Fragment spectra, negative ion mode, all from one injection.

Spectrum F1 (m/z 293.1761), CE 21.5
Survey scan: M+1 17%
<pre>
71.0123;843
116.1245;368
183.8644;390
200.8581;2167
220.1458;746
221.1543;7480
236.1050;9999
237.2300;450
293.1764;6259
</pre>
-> C17H25O4-; most likely C17H26O4 as [M-H]-. No structure assigned. Estimated probability 0.98. Retention 7.3 min.
Possible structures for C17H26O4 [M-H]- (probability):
CC(C)(C)C1=CC(O)(CCC(=O)O)C=C(C(C)(C)C)C1=O: 0.36
CCOC(=O)C1=CC(O)(C(C)(C)C)C(=O)C(C(C)(C)C)=C1: 0.04
(3,5-ditert-butyl-4-hydroxyphenyl) 3-hydroxypropanoate, CC(C)(C)c1cc(OC(=O)CCO)cc(C(C)(C)C)c1O: 0.04
something else: 0.56

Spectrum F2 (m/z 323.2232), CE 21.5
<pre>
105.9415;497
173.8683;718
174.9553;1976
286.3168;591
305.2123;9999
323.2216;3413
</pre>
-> The ion is C19H31O4-. Estimated probability 0.99. Retention 4.3 min.

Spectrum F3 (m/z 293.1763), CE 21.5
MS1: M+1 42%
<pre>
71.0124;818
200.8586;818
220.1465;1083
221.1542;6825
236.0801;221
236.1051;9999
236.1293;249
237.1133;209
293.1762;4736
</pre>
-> The ion is C17H25O4-. Estimated probability 1.00. Retention 7.1 min.

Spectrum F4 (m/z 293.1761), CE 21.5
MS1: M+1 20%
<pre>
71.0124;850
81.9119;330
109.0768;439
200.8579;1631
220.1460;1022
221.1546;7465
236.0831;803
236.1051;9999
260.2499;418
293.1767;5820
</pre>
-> C17H25O4-; most likely C17H26O4 as [M-H]-. No structure assigned. Estimated probability 0.98. Retention 6.6 min.
Possible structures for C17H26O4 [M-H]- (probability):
CC(C)(C)C1=CC(O)(CCC(=O)O)C=C(C(C)(C)C)C1=O: 0.36
CCOC(=O)C1=CC(O)(C(C)(C)C)C(=O)C(C(C)(C)C)=C1: 0.04
(3,5-ditert-butyl-4-hydroxyphenyl) 3-hydroxypropanoate, CC(C)(C)c1cc(OC(=O)CCO)cc(C(C)(C)C)c1O: 0.04
something else: 0.56

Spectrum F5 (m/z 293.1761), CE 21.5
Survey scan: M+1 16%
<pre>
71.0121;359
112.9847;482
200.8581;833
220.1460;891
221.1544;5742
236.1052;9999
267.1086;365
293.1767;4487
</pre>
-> C17H25O4-; most likely C17H26O4 as [M-H]-. No structure assigned. Estimated probability 0.99. Retention 8.4 min.
Possible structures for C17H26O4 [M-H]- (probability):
CC(C)(C)C1=CC(O)(CCC(=O)O)C=C(C(C)(C)C)C1=O: 0.37
CCOC(=O)C1=CC(O)(C(C)(C)C)C(=O)C(C(C)(C)C)=C1: 0.04
(3,5-ditert-butyl-4-hydroxyphenyl) 3-hydroxypropanoate, CC(C)(C)c1cc(OC(=O)CCO)cc(C(C)(C)C)c1O: 0.04
something else: 0.55

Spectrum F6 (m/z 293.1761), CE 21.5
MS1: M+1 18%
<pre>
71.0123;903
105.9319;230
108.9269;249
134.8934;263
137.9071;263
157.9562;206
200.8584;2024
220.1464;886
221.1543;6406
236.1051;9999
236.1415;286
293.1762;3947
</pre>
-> C17H25O4-; most likely C17H26O4 as [M-H]-. No structure assigned. Estimated probability 0.97. Retention 6.2 min.
Possible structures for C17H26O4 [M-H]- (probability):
CC(C)(C)C1=CC(O)(CCC(=O)O)C=C(C(C)(C)C)C1=O: 0.36
CCOC(=O)C1=CC(O)(C(C)(C)C)C(=O)C(C(C)(C)C)=C1: 0.04
(3,5-ditert-butyl-4-hydroxyphenyl) 3-hydroxypropanoate, CC(C)(C)c1cc(OC(=O)CCO)cc(C(C)(C)C)c1O: 0.04
something else: 0.56

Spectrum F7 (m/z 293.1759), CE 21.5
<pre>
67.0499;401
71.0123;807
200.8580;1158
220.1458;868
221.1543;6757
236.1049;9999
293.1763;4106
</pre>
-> C17H25O4-; most likely C17H26O4 as [M-H]-. No structure assigned. Estimated probability 0.99. Retention 8.2 min.
Possible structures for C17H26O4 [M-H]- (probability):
CC(C)(C)C1=CC(O)(CCC(=O)O)C=C(C(C)(C)C)C1=O: 0.37
CCOC(=O)C1=CC(O)(C(C)(C)C)C(=O)C(C(C)(C)C)=C1: 0.04
(3,5-ditert-butyl-4-hydroxyphenyl) 3-hydroxypropanoate, CC(C)(C)c1cc(OC(=O)CCO)cc(C(C)(C)C)c1O: 0.04
something else: 0.55

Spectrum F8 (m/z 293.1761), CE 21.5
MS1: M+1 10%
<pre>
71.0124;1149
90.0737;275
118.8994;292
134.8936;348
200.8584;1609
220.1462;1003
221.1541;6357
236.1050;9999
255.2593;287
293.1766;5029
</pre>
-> C17H25O4-; most likely C17H26O4 as [M-H]-. No structure assigned. Estimated probability 0.98. Retention 5.6 min.
Possible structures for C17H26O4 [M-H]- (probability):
CC(C)(C)C1=CC(O)(CCC(=O)O)C=C(C(C)(C)C)C1=O: 0.37
CCOC(=O)C1=CC(O)(C(C)(C)C)C(=O)C(C(C)(C)C)=C1: 0.04
(3,5-ditert-butyl-4-hydroxyphenyl) 3-hydroxypropanoate, CC(C)(C)c1cc(OC(=O)CCO)cc(C(C)(C)C)c1O: 0.04
something else: 0.55

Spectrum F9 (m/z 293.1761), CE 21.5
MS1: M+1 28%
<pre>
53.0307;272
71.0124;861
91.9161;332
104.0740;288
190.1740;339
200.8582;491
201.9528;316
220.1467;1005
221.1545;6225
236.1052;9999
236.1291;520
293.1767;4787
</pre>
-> C17H25O4-; most likely C17H26O4 as [M-H]-. No structure assigned. Estimated probability 0.98. Retention 7.7 min.
Possible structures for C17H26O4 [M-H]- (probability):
CC(C)(C)C1=CC(O)(CCC(=O)O)C=C(C(C)(C)C)C1=O: 0.37
CCOC(=O)C1=CC(O)(C(C)(C)C)C(=O)C(C(C)(C)C)=C1: 0.04
(3,5-ditert-butyl-4-hydroxyphenyl) 3-hydroxypropanoate, CC(C)(C)c1cc(OC(=O)CCO)cc(C(C)(C)C)c1O: 0.04
something else: 0.55

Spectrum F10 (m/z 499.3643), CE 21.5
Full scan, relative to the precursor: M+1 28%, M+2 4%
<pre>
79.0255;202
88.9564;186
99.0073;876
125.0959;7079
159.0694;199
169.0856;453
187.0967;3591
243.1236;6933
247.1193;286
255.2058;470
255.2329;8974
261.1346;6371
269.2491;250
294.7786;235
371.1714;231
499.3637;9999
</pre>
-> Fragments: 261.1346 C12H21O6-, 255.2329 C16H31O2-, 243.1236 C12H19O5-, 187.0967 C9H15O4-. The ion is C28H51O7-. Estimated probability 1.00. Retention 7.1 min.

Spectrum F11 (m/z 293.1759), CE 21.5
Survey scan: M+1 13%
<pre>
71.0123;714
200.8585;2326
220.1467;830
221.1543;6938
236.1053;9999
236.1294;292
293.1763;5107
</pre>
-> C17H25O4-; most likely C17H26O4 as [M-H]-. No structure assigned. Estimated probability 0.98. Retention 5.1 min.
Possible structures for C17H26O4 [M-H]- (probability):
CC(C)(C)C1=CC(O)(CCC(=O)O)C=C(C(C)(C)C)C1=O: 0.37
CCOC(=O)C1=CC(O)(C(C)(C)C)C(=O)C(C(C)(C)C)=C1: 0.04
(3,5-ditert-butyl-4-hydroxyphenyl) 3-hydroxypropanoate, CC(C)(C)c1cc(OC(=O)CCO)cc(C(C)(C)C)c1O: 0.04
something else: 0.55

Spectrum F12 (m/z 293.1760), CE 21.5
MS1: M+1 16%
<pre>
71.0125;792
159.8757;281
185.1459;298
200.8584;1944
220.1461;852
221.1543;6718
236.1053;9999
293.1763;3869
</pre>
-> C17H25O4-; most likely C17H26O4 as [M-H]-. No structure assigned. Estimated probability 0.98. Retention 4.7 min.
Possible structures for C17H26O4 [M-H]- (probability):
CC(C)(C)C1=CC(O)(CCC(=O)O)C=C(C(C)(C)C)C1=O: 0.37
CCOC(=O)C1=CC(O)(C(C)(C)C)C(=O)C(C(C)(C)C)=C1: 0.04
(3,5-ditert-butyl-4-hydroxyphenyl) 3-hydroxypropanoate, CC(C)(C)c1cc(OC(=O)CCO)cc(C(C)(C)C)c1O: 0.04
something else: 0.55

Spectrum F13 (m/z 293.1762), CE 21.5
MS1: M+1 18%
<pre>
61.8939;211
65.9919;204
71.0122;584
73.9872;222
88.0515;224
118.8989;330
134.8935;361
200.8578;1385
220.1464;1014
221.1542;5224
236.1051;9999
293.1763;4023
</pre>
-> C17H25O4-; most likely C17H26O4 as [M-H]-. No structure assigned. Estimated probability 0.98. Retention 6.7 min.
Possible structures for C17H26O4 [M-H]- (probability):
CC(C)(C)C1=CC(O)(CCC(=O)O)C=C(C(C)(C)C)C1=O: 0.36
CCOC(=O)C1=CC(O)(C(C)(C)C)C(=O)C(C(C)(C)C)=C1: 0.04
(3,5-ditert-butyl-4-hydroxyphenyl) 3-hydroxypropanoate, CC(C)(C)c1cc(OC(=O)CCO)cc(C(C)(C)C)c1O: 0.04
something else: 0.56

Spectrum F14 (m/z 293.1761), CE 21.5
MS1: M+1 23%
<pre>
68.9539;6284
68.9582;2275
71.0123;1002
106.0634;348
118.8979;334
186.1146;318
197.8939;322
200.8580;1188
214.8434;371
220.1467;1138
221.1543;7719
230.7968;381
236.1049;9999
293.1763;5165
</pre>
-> C17H25O4-; most likely C17H26O4 as [M-H]-. No structure assigned. Estimated probability 0.99. Retention 7.5 min.

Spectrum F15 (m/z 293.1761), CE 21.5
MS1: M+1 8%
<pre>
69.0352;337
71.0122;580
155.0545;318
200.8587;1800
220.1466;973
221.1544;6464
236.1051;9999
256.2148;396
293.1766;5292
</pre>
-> C17H25O4-; most likely C17H26O4 as [M-H]-. No structure assigned. Estimated probability 0.98. Retention 5.8 min.
Possible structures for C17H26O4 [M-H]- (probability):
CC(C)(C)C1=CC(O)(CCC(=O)O)C=C(C(C)(C)C)C1=O: 0.37
CCOC(=O)C1=CC(O)(C(C)(C)C)C(=O)C(C(C)(C)C)=C1: 0.04
(3,5-ditert-butyl-4-hydroxyphenyl) 3-hydroxypropanoate, CC(C)(C)c1cc(OC(=O)CCO)cc(C(C)(C)C)c1O: 0.04
something else: 0.55

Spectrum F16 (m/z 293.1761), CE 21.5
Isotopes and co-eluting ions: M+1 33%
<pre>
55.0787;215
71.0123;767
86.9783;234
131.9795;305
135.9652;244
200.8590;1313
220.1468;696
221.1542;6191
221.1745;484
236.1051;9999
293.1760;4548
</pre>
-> C17H25O4-; most likely C17H26O4 as [M-H]-. No structure assigned. Estimated probability 0.98. Retention 5.4 min.
Possible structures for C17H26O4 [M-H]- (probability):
CC(C)(C)C1=CC(O)(CCC(=O)O)C=C(C(C)(C)C)C1=O: 0.37
CCOC(=O)C1=CC(O)(C(C)(C)C)C(=O)C(C(C)(C)C)=C1: 0.04
(3,5-ditert-butyl-4-hydroxyphenyl) 3-hydroxypropanoate, CC(C)(C)c1cc(OC(=O)CCO)cc(C(C)(C)C)c1O: 0.04
something else: 0.55

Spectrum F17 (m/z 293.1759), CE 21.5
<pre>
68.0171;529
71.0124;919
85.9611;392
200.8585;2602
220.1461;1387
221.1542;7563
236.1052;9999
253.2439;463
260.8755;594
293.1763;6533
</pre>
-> C17H25O4-; most likely C17H26O4 as [M-H]-. No structure assigned. Estimated probability 0.98. Retention 6.4 min.
Possible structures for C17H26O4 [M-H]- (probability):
CC(C)(C)C1=CC(O)(CCC(=O)O)C=C(C(C)(C)C)C1=O: 0.37
CCOC(=O)C1=CC(O)(C(C)(C)C)C(=O)C(C(C)(C)C)=C1: 0.04
(3,5-ditert-butyl-4-hydroxyphenyl) 3-hydroxypropanoate, CC(C)(C)c1cc(OC(=O)CCO)cc(C(C)(C)C)c1O: 0.04
something else: 0.55

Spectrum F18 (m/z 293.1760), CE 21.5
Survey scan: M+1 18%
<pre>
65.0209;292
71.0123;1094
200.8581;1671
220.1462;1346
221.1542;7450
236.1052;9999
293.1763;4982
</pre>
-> C17H25O4-; most likely C17H26O4 as [M-H]-. No structure assigned. Estimated probability 0.99. Retention 4.5 min.
Possible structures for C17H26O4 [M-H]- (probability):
CC(C)(C)C1=CC(O)(CCC(=O)O)C=C(C(C)(C)C)C1=O: 0.37
CCOC(=O)C1=CC(O)(C(C)(C)C)C(=O)C(C(C)(C)C)=C1: 0.04
(3,5-ditert-butyl-4-hydroxyphenyl) 3-hydroxypropanoate, CC(C)(C)c1cc(OC(=O)CCO)cc(C(C)(C)C)c1O: 0.04
something else: 0.55

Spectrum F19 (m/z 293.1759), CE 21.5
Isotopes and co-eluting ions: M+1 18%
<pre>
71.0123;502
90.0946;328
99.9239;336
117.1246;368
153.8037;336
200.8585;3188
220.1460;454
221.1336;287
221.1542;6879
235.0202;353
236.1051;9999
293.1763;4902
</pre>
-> C17H25O4-; most likely C17H26O4 as [M-H]-. No structure assigned. Estimated probability 0.97. Retention 6.0 min.
Possible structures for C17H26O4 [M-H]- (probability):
CC(C)(C)C1=CC(O)(CCC(=O)O)C=C(C(C)(C)C)C1=O: 0.36
CCOC(=O)C1=CC(O)(C(C)(C)C)C(=O)C(C(C)(C)C)=C1: 0.04
(3,5-ditert-butyl-4-hydroxyphenyl) 3-hydroxypropanoate, CC(C)(C)c1cc(OC(=O)CCO)cc(C(C)(C)C)c1O: 0.04
something else: 0.56

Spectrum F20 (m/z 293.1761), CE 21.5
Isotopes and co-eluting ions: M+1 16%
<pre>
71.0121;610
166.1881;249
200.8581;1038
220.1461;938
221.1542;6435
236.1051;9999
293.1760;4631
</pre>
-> C17H25O4-; most likely C17H26O4 as [M-H]-. No structure assigned. Estimated probability 0.99. Retention 4.3 min.
Possible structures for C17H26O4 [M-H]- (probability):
CC(C)(C)C1=CC(O)(CCC(=O)O)C=C(C(C)(C)C)C1=O: 0.37
CCOC(=O)C1=CC(O)(C(C)(C)C)C(=O)C(C(C)(C)C)=C1: 0.04
(3,5-ditert-butyl-4-hydroxyphenyl) 3-hydroxypropanoate, CC(C)(C)c1cc(OC(=O)CCO)cc(C(C)(C)C)c1O: 0.04
something else: 0.55

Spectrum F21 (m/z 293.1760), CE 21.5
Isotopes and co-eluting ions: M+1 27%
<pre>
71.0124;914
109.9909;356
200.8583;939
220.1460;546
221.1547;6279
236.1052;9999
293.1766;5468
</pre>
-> C17H25O4-; most likely C17H26O4 as [M-H]-. No structure assigned. Estimated probability 0.99. Retention 6.9 min.
Possible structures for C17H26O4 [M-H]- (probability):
CC(C)(C)C1=CC(O)(CCC(=O)O)C=C(C(C)(C)C)C1=O: 0.37
CCOC(=O)C1=CC(O)(C(C)(C)C)C(=O)C(C(C)(C)C)=C1: 0.04
(3,5-ditert-butyl-4-hydroxyphenyl) 3-hydroxypropanoate, CC(C)(C)c1cc(OC(=O)CCO)cc(C(C)(C)C)c1O: 0.04
something else: 0.55

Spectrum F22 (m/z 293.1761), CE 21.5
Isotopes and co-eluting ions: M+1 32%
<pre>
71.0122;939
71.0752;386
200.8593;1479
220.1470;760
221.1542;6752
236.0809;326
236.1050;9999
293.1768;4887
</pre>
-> C17H25O4-; most likely C17H26O4 as [M-H]-. No structure assigned. Estimated probability 0.99. Retention 5.3 min.
Possible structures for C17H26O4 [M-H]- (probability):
CC(C)(C)C1=CC(O)(CCC(=O)O)C=C(C(C)(C)C)C1=O: 0.37
CCOC(=O)C1=CC(O)(C(C)(C)C)C(=O)C(C(C)(C)C)=C1: 0.04
(3,5-ditert-butyl-4-hydroxyphenyl) 3-hydroxypropanoate, CC(C)(C)c1cc(OC(=O)CCO)cc(C(C)(C)C)c1O: 0.04
something else: 0.55

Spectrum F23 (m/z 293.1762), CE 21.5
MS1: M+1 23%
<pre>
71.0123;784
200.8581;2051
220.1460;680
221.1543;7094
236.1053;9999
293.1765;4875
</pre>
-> C17H25O4-; most likely C17H26O4 as [M-H]-. No structure assigned. Estimated probability 0.99. Retention 4.9 min.
Possible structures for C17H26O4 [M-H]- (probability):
CC(C)(C)C1=CC(O)(CCC(=O)O)C=C(C(C)(C)C)C1=O: 0.37
CCOC(=O)C1=CC(O)(C(C)(C)C)C(=O)C(C(C)(C)C)=C1: 0.04
(3,5-ditert-butyl-4-hydroxyphenyl) 3-hydroxypropanoate, CC(C)(C)c1cc(OC(=O)CCO)cc(C(C)(C)C)c1O: 0.04
something else: 0.55

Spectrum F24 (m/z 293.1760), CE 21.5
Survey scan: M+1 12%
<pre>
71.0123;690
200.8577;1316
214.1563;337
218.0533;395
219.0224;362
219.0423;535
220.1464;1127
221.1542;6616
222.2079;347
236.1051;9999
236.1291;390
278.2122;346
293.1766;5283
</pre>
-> C17H25O4-; most likely C17H26O4 as [M-H]-. No structure assigned. Estimated probability 0.97. Retention 8.0 min.
Possible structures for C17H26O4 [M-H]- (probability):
CC(C)(C)C1=CC(O)(CCC(=O)O)C=C(C(C)(C)C)C1=O: 0.36
CCOC(=O)C1=CC(O)(C(C)(C)C)C(=O)C(C(C)(C)C)=C1: 0.04
(3,5-ditert-butyl-4-hydroxyphenyl) 3-hydroxypropanoate, CC(C)(C)c1cc(OC(=O)CCO)cc(C(C)(C)C)c1O: 0.04
something else: 0.56

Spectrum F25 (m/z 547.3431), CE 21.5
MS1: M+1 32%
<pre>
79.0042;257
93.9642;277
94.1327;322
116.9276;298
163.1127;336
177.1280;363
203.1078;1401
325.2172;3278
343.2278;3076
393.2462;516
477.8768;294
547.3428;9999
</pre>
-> Main product ions: 343.2278 C22H31O3-, 325.2172 C22H29O2-, 203.1078 C13H15O2-. Tentative composition C35H47O5-. Estimated probability 0.83. Retention 7.8 min.

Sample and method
Organism: Solanum lycopersicum
Acquired on: Thermo Q Exactive Plus Orbitrap
Treatment: control (no waterlogging)
Extract: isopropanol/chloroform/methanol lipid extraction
Strain: Moneymaker
Material: roots
Method: C30 reversed phase, negative mode
Sample: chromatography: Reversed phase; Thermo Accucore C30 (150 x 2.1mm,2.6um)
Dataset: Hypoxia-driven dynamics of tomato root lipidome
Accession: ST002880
